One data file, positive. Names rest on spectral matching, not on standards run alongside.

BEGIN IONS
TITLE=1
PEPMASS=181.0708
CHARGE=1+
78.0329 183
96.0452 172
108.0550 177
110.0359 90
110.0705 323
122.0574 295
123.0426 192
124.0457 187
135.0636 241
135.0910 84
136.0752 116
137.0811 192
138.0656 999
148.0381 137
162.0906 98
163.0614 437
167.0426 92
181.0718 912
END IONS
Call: Ion C7H9N4O2+, likely [M+H]+ of C7H8N4O2; structure open. (p = 0.91). RT 26 s.
Annotated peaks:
  78.0329: C5H4N+ (C2H5N3O2 lost)
  108.0550: C5H6N3+ (C2H3NO2 lost)
  110.0705: C5H8N3+ (C2HNO2 lost)
  122.0574: C5H6N4+•
  123.0426: C5H5N3O+•
  137.0811: C6H9N4+ (CO2 lost)
  138.0656: C6H8N3O+ (HNCO lost)
  148.0381: C6H4N4O+•
  163.0614: C7H7N4O+ (H2O lost)
  181.0718: precursor
Structure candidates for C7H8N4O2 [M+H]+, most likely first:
  Theobromine, Cn1cnc2c1c(=O)[nH]c(=O)n2C: 21%
  other: 79%

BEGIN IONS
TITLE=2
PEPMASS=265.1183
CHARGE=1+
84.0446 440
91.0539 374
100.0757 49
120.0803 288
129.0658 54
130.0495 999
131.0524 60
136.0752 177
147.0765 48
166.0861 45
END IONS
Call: C13H16N2O4, seen as [M+H]+. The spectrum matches Phenylacetylglutamine, NC(=O)CCC(NC(=O)Cc1ccccc1)C(=O)O (MSI level 2). Compound class: Organic acids and derivatives / Carboxylic acids and derivatives. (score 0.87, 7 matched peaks). RT 29 s.
Annotated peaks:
  84.0446: C4H6NO+ (C9H11NO3 lost)
  91.0539: C7H7+ benzyl/tropylium
  129.0658: C5H9N2O2+ (C8H8O2 lost)
  130.0495: C5H8NO3+ from *C(CCC(N)=O)C(=O)O
  136.0752: C8H10NO+ from *NC(=O)Cc1ccccc1
  147.0765: C5H11N2O3+ from *NC(CCC(N)=O)C(=O)O

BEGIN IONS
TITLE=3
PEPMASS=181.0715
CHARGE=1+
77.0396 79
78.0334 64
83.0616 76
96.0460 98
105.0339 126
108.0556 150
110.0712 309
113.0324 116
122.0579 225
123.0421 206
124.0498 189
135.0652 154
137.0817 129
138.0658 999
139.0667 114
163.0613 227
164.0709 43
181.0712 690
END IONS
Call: Level 3: C7H8N4O2 | [M+H]+ | Theobromine or isomer | Cn1cnc2c1c(=O)[nH]c(=O)n2C. Compound class: Imidazopyrimidines. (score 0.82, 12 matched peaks). RT 31 s.
Annotated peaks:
  108.0556: C5H6N3+ (C2H3NO2 lost)
  110.0712: C5H8N3+ (C2HNO2 lost)
  122.0579: C5H6N4+•
  123.0421: C5H5N3O+•
  137.0817: C6H9N4+ (CO2 lost)
  138.0658: C6H8N3O+ (HNCO lost)
  163.0613: C7H7N4O+ (H2O lost)
  181.0712: precursor

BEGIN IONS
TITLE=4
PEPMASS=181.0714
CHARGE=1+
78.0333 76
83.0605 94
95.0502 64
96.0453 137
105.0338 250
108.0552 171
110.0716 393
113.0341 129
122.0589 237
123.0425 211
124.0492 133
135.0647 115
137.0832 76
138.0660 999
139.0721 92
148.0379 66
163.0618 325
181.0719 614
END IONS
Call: C7H8N4O2, [M+H]+: Theobromine or an isomer (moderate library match). Cn1cnc2c1c(=O)[nH]c(=O)n2C. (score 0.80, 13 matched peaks). RT 32 s.
Annotated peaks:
  83.0605: C4H7N2+ (C3H2N2O2 lost)
  108.0552: C5H6N3+ (C2H3NO2 lost)
  110.0716: C5H8N3+ (C2HNO2 lost)
  113.0341: C4H5N2O2+ (C3H4N2 lost)
  123.0425: C5H5N3O+•
  138.0660: C6H8N3O+ (HNCO lost)
  163.0618: C7H7N4O+ (H2O lost)
  181.0719: precursor

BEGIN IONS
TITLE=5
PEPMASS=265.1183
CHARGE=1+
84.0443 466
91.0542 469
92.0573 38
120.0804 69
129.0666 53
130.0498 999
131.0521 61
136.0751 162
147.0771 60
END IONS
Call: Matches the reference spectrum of Phenylacetylglutamine. Formula C13H16N2O4, ion [M+H]+, structure NC(=O)CCC(NC(=O)Cc1ccccc1)C(=O)O. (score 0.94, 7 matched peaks). RT 33 s.
Annotated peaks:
  84.0443: C4H6NO+ (C9H11NO3 lost)
  91.0542: C7H7+ benzyl/tropylium
  130.0498: C5H8NO3+ from *C(CCC(N)=O)C(=O)O
  136.0751: C8H10NO+ from *NC(=O)Cc1ccccc1

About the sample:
Source: Homo sapiens
MS platform: maXis
Treatment: storage in freezer for 3 months
Material: urine
Title: Urine Storage Study 5.16.22
Tags: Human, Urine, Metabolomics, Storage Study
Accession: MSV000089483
